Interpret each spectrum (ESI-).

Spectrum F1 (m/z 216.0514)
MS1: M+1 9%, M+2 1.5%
82.0294	10 (C4H4NO- loss of C4H6O5)
84.0450	12 (C4H6NO- loss of C4H4O5)
86.0244	100 (C3H4NO2- loss of C5H6O4)
87.0082	11 (C3H3O3- loss of C5H7NO3)
110.0606	8 (C6H8NO- loss of C2H2O5)
128.0714	13 (C6H10NO2- loss of C2O4)
141.0661	10
154.0695	8
172.0612	35 (C7H10NO4- loss of CO2)
216.0504	7 (C8H10NO6- precursor)
Call: Ion C8H10NO6-, likely [M-H]- of C8H11NO6; structure open. Eluted at 174 s. Collision energy 35.
Structure candidates for C8H11NO6 [M-H]-, most likely first: 2-(2-oxopropanoylamino)pentanedioic acid, CC(=O)C(=O)NC(CCC(=O)O)C(=O)O 0.34; O=C(O)CCCNC(=O)C(=O)CC(=O)O (in silico) 0.13; something else 0.53

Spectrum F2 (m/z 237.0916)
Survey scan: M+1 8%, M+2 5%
73.0214	2
79.9570	79
80.9647	5 (HO3S- loss of C8H16N2O)
86.0560	2
87.0082	7 (C3H3O3- loss of C5H14N2OS)
106.9803	6 (C2H3O3S- loss of C6H14N2O)
152.0238	2
237.0911	100 (C8H17N2O4S- precursor)
Call: 4-(2-Hydroxyethyl)-1-piperazineethanesulfonic acid, O=S(=O)(O)CCN1CCN(CCO)CC1; C8H18N2O4S, [M-H]-. No standard was run. Class: Diazinanes. Eluted at 175 s. Collision energy 35.
Structure candidates for C8H18N2O4S [M-H]-, most likely first: 4-(2-Hydroxyethyl)-1-piperazineethanesulfonic acid, O=S(=O)(O)CCN1CCN(CCO)CC1 0.93; something else 0.07

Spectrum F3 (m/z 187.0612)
59.0134	38 (C2H3O2- loss of C6H8O3)
73.0402	24
95.0498	26 (C6H7O- loss of C2H4O4)
97.0653	76 (C6H9O- loss of C2H2O4)
125.0603	100 (C7H9O2- loss of CH2O3)
130.0867	48
141.0550	37 (C7H9O3- loss of CH2O2)
143.0708	38 (C7H11O3- loss of CO2)
143.1185	41
169.0500	25 (C8H9O4- loss of H2O)
Call: The ion is C8H11O5-. Eluted at 178 s. Collision energy 35.

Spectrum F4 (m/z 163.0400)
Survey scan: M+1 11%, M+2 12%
58.9296	10
61.9879	30
77.0595	11
91.0550	100 (C7H7- loss of C2O3)
104.0459	12
114.9100	11
Call: The ion is C9H7O3-. Eluted at 178 s. Collision energy 35.

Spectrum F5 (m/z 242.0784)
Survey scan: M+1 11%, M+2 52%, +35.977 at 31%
59.0135	100 (C2H3O2- loss of C7H9N3O3)
61.9880	64
81.0453	7 (C4H5N2- loss of C5H7NO5)
92.9273	8
109.0402	7 (C5H5N2O- loss of C4H7NO4)
153.0297	13 (C6H5N2O3- loss of C3H7NO2)
206.8457	5
Call: The ion is C9H12N3O5-. Eluted at 265 s. Collision energy 35.

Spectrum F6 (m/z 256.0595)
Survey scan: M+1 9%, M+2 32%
59.0135	96 (C2H3O2- loss of C6H12ClNO4)
71.0134	14 (C3H3O2- loss of C5H12ClNO4)
83.0133	20 (C4H3O2- loss of C4H12ClNO4)
89.0239	23 (C3H5O3- loss of C5H10ClNO3)
100.0399	98 (C4H6NO2- loss of C4H9ClO4)
101.0241	89 (C4H5O3- loss of C4H10ClNO3)
108.9013	31
119.0345	100 (C4H7O4- loss of C4H8ClNO2)
219.8450	53
256.0589	47 (C8H15ClNO6- precursor)
Call: Ion C8H15ClNO6-, likely [M+Cl]- of C8H15NO6; structure open. Eluted at 278 s. Collision energy 35.
Structure candidates for C8H15NO6 [M+Cl]-, most likely first: N-acetylglucosamine, CC(=O)NC1C(O)OC(CO)C(O)C1O 0.30; N-Acetyl-D-Mannosamine, CC(=O)NC(C=O)C(O)C(O)C(O)CO 0.09; something else 0.61

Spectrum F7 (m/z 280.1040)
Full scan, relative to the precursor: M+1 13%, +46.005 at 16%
58.0294	4
59.0135	100 (C2H3O2-)
71.0134	10 (C3H3O2-)
83.0133	6 (C4H3O2- loss of C6H15NO6)
89.0241	16 (C3H5O3- loss of C7H13NO5)
100.0400	32 (C4H6NO2- loss of C6H12O6)
101.0240	37 (C4H5O3- loss of C6H13NO5)
119.0345	37 (C4H7O4- loss of C6H11NO4)
142.0503	3
163.0382	2
Call: The ion is C10H18NO8-. Eluted at 283 s. Collision energy 35.

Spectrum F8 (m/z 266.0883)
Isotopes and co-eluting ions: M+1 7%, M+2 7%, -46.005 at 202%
59.0135	100 (C2H3O2-)
71.0134	15 (C3H3O2- loss of C6H13NO6)
89.0238	17 (C3H5O3- loss of C6H11NO5)
100.0400	38 (C4H6NO2- loss of C5H10O6)
101.0240	52 (C4H5O3- loss of C5H11NO5)
117.0189	7
119.0347	37 (C4H7O4- loss of C5H9NO4)
135.0307	31
149.9864	9
150.0030	8
Call: Level 3: C8H15NO6 | [M+HCOO]- | N-acetylglucosamine or isomer | C1(CO)OC(O)C(N=C(C)O)C(O)C1O Alternative with the same formula: N-Acetyl-D-Mannosamine (CC(=O)NC(C=O)C(O)C(O)C(O)CO). Eluted at 285 s. Collision energy 35.

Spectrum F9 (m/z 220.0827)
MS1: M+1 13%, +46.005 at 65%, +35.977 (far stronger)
59.0134	12 (C2H3O2- loss of C6H11NO4)
60.9722	5
97.0655	100 (C6H9O- loss of C2H5NO5)
118.8668	5
141.0550	14 (C7H9O3- loss of CH5NO3)
156.9094	5
Call: Tentative composition C8H14NO6-. Eluted at 293 s. Collision energy 35.

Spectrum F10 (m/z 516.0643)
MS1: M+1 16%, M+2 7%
102.0557	14 (C4H8NO2-)
128.0349	19
146.0454	100 (C5H8NO4-)
147.0486	2
184.0011	1
369.0101	14
Call: Level 4: C14H21F3NO14S-. Eluted at 359 s. Collision energy 35.

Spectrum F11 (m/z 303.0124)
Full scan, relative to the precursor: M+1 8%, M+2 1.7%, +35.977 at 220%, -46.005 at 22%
53.8953	1
71.0135	8 (C3H3O2-)
72.9925	2
78.9587	31 (O3P-)
89.0241	2
96.9692	100 (H2O4P-)
115.0033	33 (C4H3O4- loss of C3H9O7P)
133.0138	71 (C4H5O5- loss of C3H7O6P)
168.9902	13 (C3H6O6P- loss of C4H6O5)
229.0112	1
Call: The ion is C7H12O11P-. Eluted at 373 s. Collision energy 35.

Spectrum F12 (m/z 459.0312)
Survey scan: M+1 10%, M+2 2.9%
78.9587	27 (O3P-)
96.9693	100 (H2O4P-)
128.0349	2
138.9799	11 (C2H4O5P-)
211.0008	5 (C5H8O7P-)
229.0115	42 (C5H10O8P-)
259.0220	4
289.0331	6
315.3091	1
370.9021	1
Call: The ion is C10H21O16P2-. Eluted at 375 s. Collision energy 35.

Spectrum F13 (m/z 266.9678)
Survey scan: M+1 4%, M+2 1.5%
78.9587	37 (O3P- loss of C3H9O7P)
87.0329	1
96.9692	100 (H2O4P- loss of C3H7O6P)
120.9971	1
144.9088	1
144.9158	1
168.9903	8 (C3H6O6P- loss of H3PO4)
194.8654	1
200.2169	1
226.8185	1
Call: Ion C3H9O10P2-, likely [M-H]- of C3H10O10P2; structure open. Eluted at 380 s. Collision energy 35.
Structure candidates for C3H10O10P2 [M-H]-, most likely first: (1,2-dihydroxy-3-phosphonooxypropyl) dihydrogen phosphate, O=P(O)(O)OCC(O)C(O)OP(=O)(O)O 0.24; O=P(O)(O)OCC(O)(O)COP(=O)(O)O (in silico) 0.07; something else 0.69

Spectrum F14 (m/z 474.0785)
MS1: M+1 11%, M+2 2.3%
78.9587	24 (O3P-)
96.9693	100 (H2O4P-)
138.9796	8 (C2H4O5P-)
140.0112	1
168.9902	7 (C3H6O6P-)
199.0008	8 (C4H8O7P-)
214.0481	4
223.0002	2
259.0220	79 (C6H12O9P-)
260.0254	2
Call: Formula only (level 4): ion C11H26NO15P2-; adduct uncertain. Eluted at 384 s. Collision energy 35.

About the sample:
Species: Vibrio cholerae
Instrument: Thermo Fusion Orbitrap
Strain: N16961 background
Method: hilic neg
Material: bacterial cells
Sample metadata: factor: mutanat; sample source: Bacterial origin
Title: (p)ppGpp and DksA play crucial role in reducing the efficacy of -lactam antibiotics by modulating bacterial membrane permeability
